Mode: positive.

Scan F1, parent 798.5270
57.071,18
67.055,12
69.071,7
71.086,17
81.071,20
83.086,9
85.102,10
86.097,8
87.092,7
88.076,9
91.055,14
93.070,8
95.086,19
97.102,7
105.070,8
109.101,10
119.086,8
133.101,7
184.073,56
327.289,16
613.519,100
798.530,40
Fragments are those of a phosphatidylserine. Mass fits PS 37:4, C43H76NO10P, as [M+H]+. Retention 17.0 min.
Annotated peaks: 798.530 = C43H77NO10P+ precursor; 133.101 = C10H13+; 119.086 = C9H11+; 109.101 = C8H13+; 105.070 = C8H9+; 97.102 = C7H13+; 95.086 = C7H11+; 93.070 = C7H9+; 91.055 = C7H7+; 88.076 = C4H10NO+; 85.102 = C6H13+; 83.086 = C6H11+; 81.071 = C6H9+; 71.086 = C5H11+; 69.071 = C5H9+; 67.055 = C5H7+; 57.071 = C4H9+

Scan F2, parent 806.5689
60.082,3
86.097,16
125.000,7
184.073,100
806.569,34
Fragments are those of a phosphatidylcholine. Mass fits PC 38:6, C46H80NO8P, as [M+H]+. Retention 17.1 min.
Annotated peaks: 806.569 = C46H81NO8P+ precursor; 125.000 = C2H6O4P+; 86.097 = C5H12N+

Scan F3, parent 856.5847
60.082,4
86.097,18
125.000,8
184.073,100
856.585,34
PC 42:9, C50H82NO8P, [M+H]+; phosphatidylcholine by its class-specific fragments. Retention 17.0 min.
Annotated peaks: 856.585 = C50H83NO8P+ precursor; 125.000 = C2H6O4P+; 86.097 = C5H12N+

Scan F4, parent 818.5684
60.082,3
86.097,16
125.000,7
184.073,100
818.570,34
Ion formula C47H81NO8P+; adduct and structure open. Class: Glycerophospholipids. Confidence 0.94. Retention 17.0 min.
Annotated peaks: 818.570 = C47H81NO8P+ precursor; 125.000 = C2H6O4P+; 86.097 = C5H12N+

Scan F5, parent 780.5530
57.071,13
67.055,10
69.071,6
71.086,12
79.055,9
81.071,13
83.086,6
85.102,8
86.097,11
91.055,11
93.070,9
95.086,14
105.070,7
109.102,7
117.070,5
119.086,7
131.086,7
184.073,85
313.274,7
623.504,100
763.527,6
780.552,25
Level 3: PC 36:5 | C44H78NO8P | [M+H]+. Retention 17.1 min.
Annotated peaks: 780.552 = C44H79NO8P+ precursor; 131.086 = C10H11+; 119.086 = C9H11+; 117.070 = C9H9+; 109.102 = C8H13+; 105.070 = C8H9+; 95.086 = C7H11+; 93.070 = C7H9+; 91.055 = C7H7+; 86.097 = C5H12N+; 85.102 = C6H13+; 83.086 = C6H11+; 81.071 = C6H9+; 79.055 = C6H7+; 71.086 = C5H11+; 69.071 = C5H9+; 67.055 = C5H7+; 57.071 = C4H9+

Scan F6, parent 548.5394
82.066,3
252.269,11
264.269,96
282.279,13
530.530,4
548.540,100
Ion formula C36H70NO2+; adduct and structure open. Class: Sphingolipids. Confidence 1.00. Retention 17.1 min.
Annotated peaks: 548.540 = C36H70NO2+ precursor; 530.530 = C36H68NO+ (loss of H2O); 282.279 = C18H36NO+; 264.269 = C18H34N+; 252.269 = C17H34N+

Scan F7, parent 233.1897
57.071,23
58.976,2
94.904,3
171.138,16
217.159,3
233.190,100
Ion formula C16H25O+; adduct and structure open. Confidence 0.97. Retention 16.9 min.
Annotated peaks: 233.190 = C16H25O+ precursor; 217.159 = C15H21O+ (loss of CH4); 57.071 = C4H9+

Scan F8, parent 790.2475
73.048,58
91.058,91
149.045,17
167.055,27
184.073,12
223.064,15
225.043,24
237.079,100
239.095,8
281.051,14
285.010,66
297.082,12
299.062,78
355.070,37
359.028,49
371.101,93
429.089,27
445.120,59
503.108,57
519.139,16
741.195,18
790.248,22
Unknown. Retention 16.9 min.

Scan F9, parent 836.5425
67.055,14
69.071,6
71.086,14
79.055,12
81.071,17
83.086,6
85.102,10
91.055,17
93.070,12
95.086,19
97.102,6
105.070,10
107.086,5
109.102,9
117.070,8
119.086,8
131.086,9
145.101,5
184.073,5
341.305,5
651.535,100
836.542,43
[M+H]+ of PS 40:6, C46H78NO10P (rule-based lipid annotation). Retention 17.1 min.
Annotated peaks: 836.542 = C46H79NO10P+ precursor; 145.101 = C11H13+; 131.086 = C10H11+; 119.086 = C9H11+; 117.070 = C9H9+; 109.102 = C8H13+; 107.086 = C8H11+; 105.070 = C8H9+; 97.102 = C7H13+; 95.086 = C7H11+; 93.070 = C7H9+; 91.055 = C7H7+; 85.102 = C6H13+; 83.086 = C6H11+; 81.071 = C6H9+; 79.055 = C6H7+; 71.086 = C5H11+; 69.071 = C5H9+; 67.055 = C5H7+

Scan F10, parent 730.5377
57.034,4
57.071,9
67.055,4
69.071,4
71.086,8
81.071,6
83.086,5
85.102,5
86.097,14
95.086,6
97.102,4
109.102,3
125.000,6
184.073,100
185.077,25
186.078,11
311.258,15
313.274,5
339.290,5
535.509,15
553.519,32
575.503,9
Lipid: PC 32:2 (C40H76NO8P, [M+H]+). Retention 17.1 min.
Annotated peaks: 575.503 = C37H67O4+; 553.519 = C35H69O4+; 535.509 = C35H67O3+; 339.290 = C21H39O3+; 313.274 = C19H37O3+; 311.258 = C19H35O3+; 125.000 = C2H6O4P+; 95.086 = C7H11+; 86.097 = C5H12N+; 85.102 = C6H13+; 83.086 = C6H11+; 81.071 = C6H9+; 71.086 = C5H11+; 69.071 = C5H9+; 57.071 = C4H9+; 57.034 = C3H5O+

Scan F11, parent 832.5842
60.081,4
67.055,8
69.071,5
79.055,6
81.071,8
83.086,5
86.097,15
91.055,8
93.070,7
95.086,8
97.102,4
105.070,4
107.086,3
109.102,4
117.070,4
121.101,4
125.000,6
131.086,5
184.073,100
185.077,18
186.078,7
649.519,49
Fragments are those of a phosphatidylcholine. Mass fits PC 40:7, C48H82NO8P, as [M+H]+. Sum composition; the individual chains are not resolved. Retention 17.0 min.
Annotated peaks: 131.086 = C10H11+; 125.000 = C2H6O4P+; 105.070 = C8H9+; 95.086 = C7H11+; 93.070 = C7H9+; 91.055 = C7H7+; 86.097 = C5H12N+; 83.086 = C6H11+; 81.071 = C6H9+; 79.055 = C6H7+; 69.071 = C5H9+; 67.055 = C5H7+

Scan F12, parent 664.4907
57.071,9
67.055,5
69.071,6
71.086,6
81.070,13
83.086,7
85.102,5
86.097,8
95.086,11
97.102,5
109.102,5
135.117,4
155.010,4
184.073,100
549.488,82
PC 27:0, C35H70NO8P, [M+H]+; phosphatidylcholine by its class-specific fragments. Retention 17.0 min.
Annotated peaks: 135.117 = C10H15+; 109.102 = C8H13+; 97.102 = C7H13+; 95.086 = C7H11+; 86.097 = C5H12N+; 85.102 = C6H13+; 83.086 = C6H11+; 81.070 = C6H9+; 71.086 = C5H11+; 69.071 = C5H9+; 67.055 = C5H7+; 57.071 = C4H9+

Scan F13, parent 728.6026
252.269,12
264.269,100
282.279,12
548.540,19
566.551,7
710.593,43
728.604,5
hexosylceramide; HexCer 18:1;O2/18:0; C42H81NO8; [M+H]+. Retention 17.1 min.
Annotated peaks: 728.604 = C42H82NO8+ precursor; 710.593 = C42H80NO7+ (loss of H2O); 566.551 = C36H72NO3+; 548.540 = C36H70NO2+; 282.279 = C18H36NO+; 264.269 = C18H34N+; 252.269 = C17H34N+

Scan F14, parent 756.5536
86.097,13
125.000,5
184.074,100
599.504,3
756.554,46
[M+H]+ of PC 34:3, C42H78NO8P (rule-based lipid annotation). Sum composition; the individual chains are not resolved. Retention 17.0 min.
Annotated peaks: 756.554 = C42H79NO8P+ precursor; 125.000 = C2H6O4P+; 86.097 = C5H12N+

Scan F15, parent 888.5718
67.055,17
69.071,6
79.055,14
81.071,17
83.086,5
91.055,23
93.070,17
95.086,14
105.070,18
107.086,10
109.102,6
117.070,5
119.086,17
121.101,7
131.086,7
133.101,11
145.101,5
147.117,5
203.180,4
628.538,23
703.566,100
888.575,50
Fragments are those of a phosphatidylserine. Mass fits PS 44:8, C50H82NO10P, as [M+H]+. Retention 17.1 min.
Annotated peaks: 888.575 = C50H83NO10P+ precursor; 147.117 = C11H15+; 145.101 = C11H13+; 133.101 = C10H13+; 131.086 = C10H11+; 121.101 = C9H13+; 119.086 = C9H11+; 117.070 = C9H9+; 109.102 = C8H13+; 107.086 = C8H11+; 105.070 = C8H9+; 95.086 = C7H11+; 93.070 = C7H9+; 91.055 = C7H7+; 83.086 = C6H11+; 81.071 = C6H9+; 79.055 = C6H7+; 69.071 = C5H9+; 67.055 = C5H7+

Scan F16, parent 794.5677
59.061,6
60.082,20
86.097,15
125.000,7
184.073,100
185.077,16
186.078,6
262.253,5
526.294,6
Ion formula C45H81NO8P+; adduct and structure open. Confidence 0.99. Retention 17.0 min.
Annotated peaks: 526.294 = C27H45NO7P+; 262.253 = C18H32N+; 125.000 = C2H6O4P+; 86.097 = C5H12N+; 60.082 = C3H10N+

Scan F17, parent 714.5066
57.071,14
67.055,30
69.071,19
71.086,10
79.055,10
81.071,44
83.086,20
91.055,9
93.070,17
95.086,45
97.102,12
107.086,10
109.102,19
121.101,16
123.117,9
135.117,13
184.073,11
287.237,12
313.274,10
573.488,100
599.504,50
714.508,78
Ion formula C39H73NO8P+; adduct and structure open. Confidence 1.00. Retention 17.0 min.
Annotated peaks: 714.508 = C39H73NO8P+ precursor; 573.488 = C37H65O4+; 313.274 = C19H37O3+; 135.117 = C10H15+; 123.117 = C9H15+; 121.101 = C9H13+; 109.102 = C8H13+; 107.086 = C8H11+; 97.102 = C7H13+; 95.086 = C7H11+; 93.070 = C7H9+; 91.055 = C7H7+; 83.086 = C6H11+; 81.071 = C6H9+; 79.055 = C6H7+; 71.086 = C5H11+; 69.071 = C5H9+; 67.055 = C5H7+; 57.071 = C4H9+

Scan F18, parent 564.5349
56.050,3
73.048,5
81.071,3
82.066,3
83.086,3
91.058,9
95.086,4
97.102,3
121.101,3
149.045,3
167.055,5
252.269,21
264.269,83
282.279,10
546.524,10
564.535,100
Cer 18:1;O2/18:1, C36H69NO3, [M+H]+; ceramide by its class-specific fragments. Retention 17.0 min.
Annotated peaks: 564.535 = C36H70NO3+ precursor; 282.279 = C18H36NO+; 264.269 = C18H34N+; 252.269 = C17H34N+; 95.086 = C7H11+

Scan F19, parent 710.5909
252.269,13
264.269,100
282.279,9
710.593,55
Ion C42H80NO7+, likely [M+H-H2O]+ of C42H81NO8; structure open. Class: Sphingolipids. Confidence 0.98. Retention 17.1 min.
Annotated peaks: 710.593 = C42H80NO7+ precursor; 282.279 = C18H36NO+; 264.269 = C18H34N+; 252.269 = C17H34N+

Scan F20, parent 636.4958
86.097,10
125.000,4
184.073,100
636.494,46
Ion C34H71NO7P+, likely [M+H]+ of C34H70NO7P; structure open. Confidence 1.00. Retention 17.0 min.
Annotated peaks: 636.494 = C34H71NO7P+ precursor; 125.000 = C2H6O4P+; 86.097 = C5H12N+

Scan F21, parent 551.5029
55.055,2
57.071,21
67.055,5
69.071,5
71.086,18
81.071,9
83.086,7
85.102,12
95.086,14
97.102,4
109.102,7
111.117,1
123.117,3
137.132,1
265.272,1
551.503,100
Ion formula C35H67O4+; adduct and structure open. Confidence 1.00. Retention 17.1 min.
Annotated peaks: 551.503 = C35H67O4+ precursor; 137.132 = C10H17+; 123.117 = C9H15+; 111.117 = C8H15+; 109.102 = C8H13+; 97.102 = C7H13+; 95.086 = C7H11+; 85.102 = C6H13+; 83.086 = C6H11+; 81.071 = C6H9+; 71.086 = C5H11+; 69.071 = C5H9+; 67.055 = C5H7+; 57.071 = C4H9+; 55.055 = C4H7+

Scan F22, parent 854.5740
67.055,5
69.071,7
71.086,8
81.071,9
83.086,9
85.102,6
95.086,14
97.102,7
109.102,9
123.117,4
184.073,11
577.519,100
Fragments are those of a phosphatidylinositol. Mass fits PI 34:1, C43H81O13P, as [M+NH4]+. Retention 17.1 min.
Annotated peaks: 577.519 = C37H69O4+; 109.102 = C8H13+; 97.102 = C7H13+; 95.086 = C7H11+; 85.102 = C6H13+; 83.086 = C6H11+; 81.071 = C6H9+; 71.086 = C5H11+; 69.071 = C5H9+; 67.055 = C5H7+

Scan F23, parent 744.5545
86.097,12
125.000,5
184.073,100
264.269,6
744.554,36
Ion formula C41H79NO8P+; adduct and structure open. Class: Glycerophospholipids. Confidence 0.99. Retention 17.1 min.
Annotated peaks: 744.554 = C41H79NO8P+ precursor; 264.269 = C18H34N+; 125.000 = C2H6O4P+; 86.097 = C5H12N+

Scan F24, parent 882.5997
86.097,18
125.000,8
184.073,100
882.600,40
Lipid: PC 44:10 (C52H84NO8P, [M+H]+). Only the total of carbons and double bonds is known. Retention 17.1 min.
Annotated peaks: 882.600 = C52H85NO8P+ precursor; 125.000 = C2H6O4P+; 86.097 = C5H12N+

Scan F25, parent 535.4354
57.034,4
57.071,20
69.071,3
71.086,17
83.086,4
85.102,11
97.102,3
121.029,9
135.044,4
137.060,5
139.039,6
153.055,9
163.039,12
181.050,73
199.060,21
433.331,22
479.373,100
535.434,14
Ion C33H59O5+, likely [M+H]+ of C33H58O5; structure open. Confidence 0.93. Retention 17.1 min.
Annotated peaks: 535.434 = C33H59O5+ precursor; 479.373 = C29H51O5+ (loss of C4H8); 199.060 = C9H11O5+; 181.050 = C9H9O4+; 163.039 = C9H7O3+; 153.055 = C8H9O3+; 139.039 = C7H7O3+; 137.060 = C8H9O2+; 121.029 = C7H5O2+; 85.102 = C6H13+; 71.086 = C5H11+; 57.071 = C4H9+

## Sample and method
Species: Mus musculus
MS platform: Q Exactive
Extract: chloroform lipid extract, 3x diluted
Genotype: wild type
Material: whole brain
Method: reverse phase LC, Q Exactive, positive mode
Study: MetaboLights MTBLS378 - GNPS FDR-controlled metabolite annotation for high-resolution imaging mass spectrometry imaging MS (LC-MS assay)
